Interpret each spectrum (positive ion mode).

{"id": "S1", "prec_mz": 138.0545, "precursor_charge": "1+", "peak_mz": [51.0236, 52.0329, 52.9989, 55.0186, 55.0516, 55.9325, 65.0381, 67.0527, 73.9492, 78.0358, 79.0367, 80.9655, 81.0595, 81.9382, 85.0692, 92.0497, 93.0522, 93.0611, 94.0650, 96.0774, 96.9191, 122.9444, 136.0383, 138.0547], "RelativeIntensity": [30, 34, 95, 33, 36, 26, 253, 59, 52, 102, 18, 53, 27, 221, 17, 485, 36, 26, 338, 424, 25, 45, 38, 999], "ann": ["C4H3+ (C3H5NO2 lost)", "", "", "C3H3O+ (C4H5NO lost)", "", "", "C5H5+ (C2H3NO2 lost)", "C5H7+ (C2HNO2 lost)", "", "", "", "", "", "", "", "C6H6N+ (CH2O2 lost)", "", "", "C6H8N+ (CO2 lost)", "", "", "", "", "C7H8NO2+ precursor"]}
Assignment: Composition C7H8NO2+; not identified further. Observed at 0.3 min.

{"id": "S2", "prec_mz": 138.0545, "precursor_charge": "1+", "peak_mz": [50.0132, 51.0240, 52.0189, 52.0303, 53.0386, 54.0394, 55.0364, 55.9346, 56.0849, 56.9346, 57.0236, 65.0385, 65.9631, 66.0352, 66.0424, 67.0425, 70.9398, 72.9404, 78.0323, 79.0437, 80.0480, 81.9359, 91.0408, 92.0518, 93.0587, 94.0644], "RelativeIntensity": [149, 240, 90, 578, 311, 161, 108, 624, 35, 90, 73, 657, 152, 449, 338, 215, 65, 88, 999, 656, 310, 300, 154, 575, 263, 699], "ann": ["", "C4H3+ (C3H5NO2 lost)", "C3H2N+ (C4H6O2 lost)", "", "C4H5+ (C3H3NO2 lost)", "", "", "", "", "", "", "C5H5+ (C2H3NO2 lost)", "", "C4H4N+ (C3H4O2 lost)", "", "", "", "", "C5H4N+ (C2H4O2 lost)", "", "", "", "", "", "", "C6H8N+ (CO2 lost)"]}
Assignment: Composition C7H8NO2+; not identified further. Observed at 0.2 min.

{"id": "S3", "prec_mz": 118.0861, "precursor_charge": "1+", "peak_mz": [53.0033, 55.9330, 55.9554, 58.0653, 59.0741, 62.9285, 65.0126, 65.0391, 65.9247, 77.0416, 79.0549, 90.9027, 91.0548, 91.9019, 92.0513, 92.9045, 93.0678, 94.0410, 102.9525, 103.0534, 104.9662, 118.0866], "RelativeIntensity": [65, 72, 90, 645, 999, 47, 60, 76, 97, 46, 55, 80, 61, 52, 75, 79, 92, 269, 73, 193, 43, 215], "ann": ["C3HO+ (C2H11NO lost)", "", "", "C3H8N+ (C2H4O2 lost)", "", "", "", "C5H5+ (2 H2O + NH3 lost)", "", "", "", "", "", "", "", "", "", "", "", "", "", "C5H12NO2+ precursor"]}
Assignment: Composition C5H12NO2+; not identified further. Observed at 0.8 min.

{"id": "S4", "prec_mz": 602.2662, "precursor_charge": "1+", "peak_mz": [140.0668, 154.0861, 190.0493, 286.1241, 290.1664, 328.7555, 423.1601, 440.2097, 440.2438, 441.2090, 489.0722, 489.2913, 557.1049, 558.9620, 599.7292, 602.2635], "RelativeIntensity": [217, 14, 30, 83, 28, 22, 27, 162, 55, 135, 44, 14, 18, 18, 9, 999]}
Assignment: No annotation. Observed at 1.3 min.

{"id": "S5", "prec_mz": 138.0545, "precursor_charge": "1+", "peak_mz": [50.0184, 51.0229, 52.0336, 52.9455, 53.0384, 55.9348, 56.9644, 58.0646, 60.9889, 65.0379, 66.0363, 66.0449, 67.0400, 67.0546, 68.0495, 68.0580, 77.0229, 78.0335, 79.0416, 80.0477, 81.9353, 92.0474, 94.0447, 94.0652, 96.9356, 106.9442, 109.9385], "RelativeIntensity": [56, 438, 31, 51, 185, 341, 101, 37, 51, 999, 170, 192, 102, 38, 173, 183, 59, 517, 600, 92, 111, 139, 33, 151, 72, 86, 37], "ann": ["", "C4H3+ (C3H5NO2 lost)", "", "", "C4H5+ (C3H3NO2 lost)", "", "", "", "", "C5H5+ (C2H3NO2 lost)", "", "", "", "", "C4H6N+ (C3H2O2 lost)", "", "", "C5H4N+ (C2H4O2 lost)", "", "", "", "", "", "C6H8N+ (CO2 lost)", "", "", ""]}
Assignment: Composition C7H8NO2+; not identified further. Observed at 0.1 min.

{"id": "S6", "prec_mz": 138.0545, "precursor_charge": "1+", "peak_mz": [51.9391, 52.9991, 55.0528, 55.9365, 65.0401, 66.0338, 66.0424, 67.0526, 72.9373, 78.0324, 78.9513, 79.0349, 81.0538, 81.9371, 82.0268, 84.0799, 85.0757, 92.0489, 93.0561, 94.0652, 95.0670, 96.0785, 98.9351, 108.0461, 110.0327, 113.9595, 120.9515, 122.9410, 136.0387, 138.0550], "RelativeIntensity": [60, 47, 61, 38, 22, 62, 46, 115, 128, 139, 22, 43, 57, 339, 77, 32, 37, 521, 75, 576, 86, 296, 24, 27, 31, 34, 31, 47, 28, 999], "ann": ["", "", "C4H7+ (C3HNO2 lost)", "", "", "C4H4N+ (C3H4O2 lost)", "", "C5H7+ (C2HNO2 lost)", "", "C5H4N+ (C2H4O2 lost)", "", "", "", "", "C4H4NO+ (C3H4O lost)", "", "", "C6H6N+ (CH2O2 lost)", "", "C6H8N+ (CO2 lost)", "", "", "", "", "", "", "", "", "", "C7H8NO2+ precursor"]}
Assignment: Composition C7H8NO2+; not identified further. Likely class: Pyridines and derivatives. Observed at 0.1 min.

{"id": "S7", "prec_mz": 132.1016, "precursor_charge": "1+", "peak_mz": [51.0229, 55.9327, 58.0653, 59.0688, 60.0802, 77.0389, 90.0484], "RelativeIntensity": [39, 35, 999, 108, 130, 118, 58], "ann": ["", "", "C3H8N+ (C3H6O2 lost)", "", "C3H10N+ (C3H4O2 lost)", "", ""]}
Assignment: Composition C6H14NO2+; not identified further. Observed at 0.5 min.
Possible structures for C6H13NO2 [M+H]+ (probability): Beta-alanine betaine, C[N+](C)(C)CCC(=O)[O-] 0.42; other 0.58

{"id": "S8", "prec_mz": 136.0617, "precursor_charge": "1+", "peak_mz": [51.0213, 55.0270, 55.9319, 65.0139, 67.0290, 77.0090, 78.0321, 82.0248, 82.0392, 92.0244, 93.0284, 93.0544, 93.9337, 94.0410, 119.0348], "RelativeIntensity": [37, 253, 53, 852, 368, 129, 142, 33, 59, 999, 96, 30, 41, 33, 386], "ann": ["", "", "", "C3HN2+ (C2H5N3 lost)", "C3H3N2+ (C2H3N3 lost)", "", "", "", "", "C4H2N3+ (CH4N2 lost)", "", "", "", "C4H4N3+ (CH2N2 lost)", "C5H3N4+ (NH3 lost)"]}
Assignment: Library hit: Adenine; C5H5N5; [M+H]+; Nc1nc[nH]c2ncnc1-2. Observed at 0.4 min.

{"id": "S9", "prec_mz": 140.0678, "precursor_charge": "1+", "peak_mz": [50.0161, 53.9774, 58.0635, 65.0379, 77.0361, 90.0505, 94.0645, 115.0545, 128.0566], "RelativeIntensity": [895, 30, 717, 999, 112, 208, 278, 359, 158], "ann": ["", "", "C3H8N+ (C2H3NaO2 lost)", "C5H5+ (H6NNaO2 lost)", "", "", "", "", ""]}
Assignment: Ion C5H11NNaO2+, likely [M+Na]+ of C5H11NO2; structure open. This ion alone may not settle the call. Observed at 1.2 min.

{"id": "S10", "prec_mz": 246.2424, "precursor_charge": "1+", "peak_mz": [57.0698, 58.0747, 70.0652, 71.0703, 71.0870, 81.0562, 83.0865, 85.1014, 88.0756, 102.0904, 106.0881, 228.2356, 229.2876, 229.9419, 231.2400, 246.2420], "RelativeIntensity": [86, 18, 79, 27, 27, 20, 17, 78, 212, 85, 72, 101, 43, 9, 17, 999], "ann": ["C4H9+", "", "", "", "", "", "C6H11+", "C6H13+", "", "", "", "", "", "", "", "C14H32NO2+ precursor"]}
Assignment: Composition C14H32NO2+; not identified further. Observed at 1.7 min.

{"id": "S11", "prec_mz": 164.0928, "precursor_charge": "1+", "peak_mz": [51.9401, 54.0219, 55.0306, 64.0339, 67.0266, 68.0336, 71.0565, 81.0320, 82.0377, 85.0790, 89.0426, 93.0304, 94.0381, 95.0467, 104.0295, 105.0343, 106.0359, 106.0645, 108.0433, 110.0650, 119.0337, 120.0434, 121.0498, 122.0618, 123.0663, 149.0678], "RelativeIntensity": [52, 82, 222, 86, 166, 131, 58, 302, 136, 125, 100, 606, 389, 360, 252, 106, 234, 105, 570, 230, 111, 999, 542, 372, 118, 79], "ann": ["", "", "", "", "", "", "", "", "", "", "", "", "C4H4N3+ (C3H6N2 lost)", "", "", "", "", "", "", "", "C5H3N4+ (C2H7N lost)", "", "C5H5N4+ (C2H5N lost)", "", "", ""]}
Assignment: Level 3: C7H9N5 | [M+H]+ | 6-dimethylaminopurine or isomer | CN(C)c1ncnc2[nH]cnc12. Observed at 0.5 min.

{"id": "S12", "prec_mz": 127.0500, "precursor_charge": "1+", "peak_mz": [52.0209, 52.9483, 54.0342, 55.0364, 55.9354, 56.0139, 56.0494, 56.9421, 57.9380, 59.9272, 66.0315, 68.0271, 72.9349, 77.0364, 82.0310], "RelativeIntensity": [58, 89, 999, 77, 111, 92, 90, 69, 75, 44, 85, 89, 47, 180, 54], "ann": ["", "", "C3H4N+ (C2H3NO2 lost)", "", "", "C2H2NO+ (C3H5NO lost)", "C3H6N+ (C2HNO2 lost)", "", "", "", "", "", "", "", ""]}
Assignment: Ion C5H7N2O2+, likely [M+H]+ of C5H6N2O2; structure open. Observed at 0.5 min.
Possible structures for C5H6N2O2 [M+H]+ (probability): Thymine, Cc1cnc(O)nc1O 0.17; 3-amino-1,5-dihydropyridine-2,6-dione, NC1=CCC(=O)NC1=O 0.09; other 0.74

{"id": "S13", "prec_mz": 169.0758, "precursor_charge": "1+", "peak_mz": [55.9761, 58.0671, 70.0646, 77.0369, 79.0546, 89.0396, 91.0535, 113.0296, 114.0394, 115.0524, 116.0551, 129.0609, 169.0797], "RelativeIntensity": [111, 55, 207, 139, 69, 87, 167, 210, 50, 999, 386, 96, 233], "ann": ["", "", "", "C6H5+ (C5H4N2 lost)", "", "C7H5+ (C4H4N2 lost)", "C7H7+ (C4H2N2 lost)", "", "", "C9H7+ (C2H2N2 lost)", "", "", ""]}
Assignment: Ion C11H9N2+, likely [M+H]+ of C11H8N2; structure open. Observed at 1.1 min.
Possible structures for C11H8N2 [M+H]+ (probability): Norharman, c1ccc2c(c1)[nH]c1cnccc12 0.39; Carboline, c1ccc2c(c1)[nH]c1ncccc12 0.06; other 0.55

{"id": "S14", "prec_mz": 181.0963, "precursor_charge": "1+", "peak_mz": [55.0361, 55.9364, 67.0566, 70.0660, 78.0324, 80.0491, 82.0614, 84.0444, 85.9471, 87.0244, 93.0674, 95.0492, 98.0593, 108.9721, 109.0299, 125.0694, 126.0764, 134.8878, 136.9104, 140.9903, 152.9043, 153.1035, 163.0730, 164.0681, 165.0447, 181.0952], "RelativeIntensity": [69, 79, 144, 400, 111, 173, 65, 262, 47, 42, 127, 214, 228, 41, 83, 892, 38, 181, 48, 48, 71, 137, 37, 28, 55, 999], "ann": ["", "", "", "C4H8N+", "C5H4N+", "C5H6N+", "", "C4H6NO+ (C5H7NO lost)", "", "", "", "C6H7O+ (C3H6N2O lost)", "C5H8NO+ (C4H5NO lost)", "", "", "C6H9N2O+ (C3H4O lost)", "", "", "", "", "", "", "", "", "", "C9H13N2O2+ precursor"]}
Assignment: Composition C9H13N2O2+; not identified further. Observed at 0.5 min.

{"id": "S15", "prec_mz": 138.0545, "precursor_charge": "1+", "peak_mz": [53.0005, 55.9337, 68.9407, 68.9792, 78.0329, 78.9534, 79.0394, 81.0558, 81.9375, 82.9392, 82.9635, 92.0501, 93.0578, 94.0655, 94.0918, 95.0579, 96.0773, 107.0460, 108.9684, 109.9449, 120.0471, 120.9511, 121.0644, 125.0660, 138.0541], "RelativeIntensity": [101, 110, 68, 22, 180, 20, 37, 50, 532, 41, 20, 428, 34, 576, 23, 52, 245, 20, 18, 107, 40, 65, 35, 43, 999], "ann": ["C3HO+ (C4H7NO lost)", "", "", "", "C5H4N+ (C2H4O2 lost)", "", "", "", "", "", "", "C6H6N+ (CH2O2 lost)", "", "C6H8N+ (CO2 lost)", "", "", "", "", "", "", "", "", "", "", "C7H8NO2+ precursor"]}
Assignment: Composition C7H8NO2+; not identified further. Observed at 0.2 min.

{"id": "S16", "prec_mz": 136.0617, "precursor_charge": "1+", "peak_mz": [50.0139, 51.0215, 52.0305, 53.0389, 55.0308, 55.9341, 56.9417, 56.9655, 57.9346, 65.0133, 65.0384, 66.0179, 67.0288, 67.0403, 72.9350, 78.0329, 79.0419, 80.0492, 91.0183, 92.0250, 92.0488, 93.0253, 93.0561, 94.0654, 118.9203, 119.0368], "RelativeIntensity": [94, 82, 257, 177, 221, 516, 97, 122, 70, 863, 205, 137, 498, 164, 62, 405, 331, 121, 37, 999, 377, 74, 223, 42, 54, 181], "ann": ["", "", "", "", "", "", "", "", "", "C3HN2+ (C2H5N3 lost)", "", "", "C3H3N2+ (C2H3N3 lost)", "", "", "", "", "", "", "C4H2N3+ (CH4N2 lost)", "", "", "", "", "", ""]}
Assignment: Composition C5H6N5+; not identified further. Observed at 0.5 min.

{"id": "S17", "prec_mz": 138.0545, "precursor_charge": "1+", "peak_mz": [51.0211, 52.0301, 53.0391, 55.9336, 60.9886, 65.0393, 66.0453, 67.0519, 68.9969, 71.9319, 76.0206, 78.0331, 79.0420, 80.0485, 81.0602, 81.9383, 92.0496, 93.0570, 94.0656], "RelativeIntensity": [31, 475, 746, 604, 151, 699, 188, 211, 253, 80, 91, 999, 689, 101, 44, 333, 375, 154, 476], "ann": ["", "", "C4H5+ (C3H3NO2 lost)", "", "", "C5H5+ (C2H3NO2 lost)", "", "", "C3HO2+ (C4H7N lost)", "", "", "C5H4N+ (C2H4O2 lost)", "", "C5H6N+ (C2H2O2 lost)", "", "", "C6H6N+ (CH2O2 lost)", "", "C6H8N+ (CO2 lost)"]}
Assignment: Composition C7H8NO2+; not identified further. Observed at 0.6 min.

{"id": "S18", "prec_mz": 138.0545, "precursor_charge": "1+", "peak_mz": [53.0009, 55.0184, 55.9351, 60.9859, 65.0386, 72.9344, 74.0803, 78.0339, 80.0485, 81.0533, 81.9352, 92.0493, 93.0507, 93.0609, 94.0655, 95.0695, 96.0645, 96.0812, 96.9231, 120.0419, 121.0467, 122.9524, 136.0405, 138.0553], "RelativeIntensity": [94, 48, 23, 43, 33, 32, 22, 97, 43, 76, 101, 360, 51, 52, 630, 58, 46, 30, 81, 79, 57, 41, 43, 999], "ann": ["C3HO+ (C4H7NO lost)", "C3H3O+ (C4H5NO lost)", "", "", "C5H5+ (C2H3NO2 lost)", "", "", "C5H4N+ (C2H4O2 lost)", "C5H6N+ (C2H2O2 lost)", "", "", "C6H6N+ (CH2O2 lost)", "", "", "C6H8N+ (CO2 lost)", "", "", "", "", "", "", "", "", "C7H8NO2+ precursor"]}
Assignment: Composition C7H8NO2+; not identified further. Observed at 0.2 min.

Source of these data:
Organism or sample type: Antarctic bacteria
Mass spectrometer: Agilent QTOF
This injection: treatment: sodium nitroprusside (SNP); medium: SCA
Title: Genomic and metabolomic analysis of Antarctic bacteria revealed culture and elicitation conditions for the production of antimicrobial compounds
Tags: Metabolome, Antarctic, Bacteria
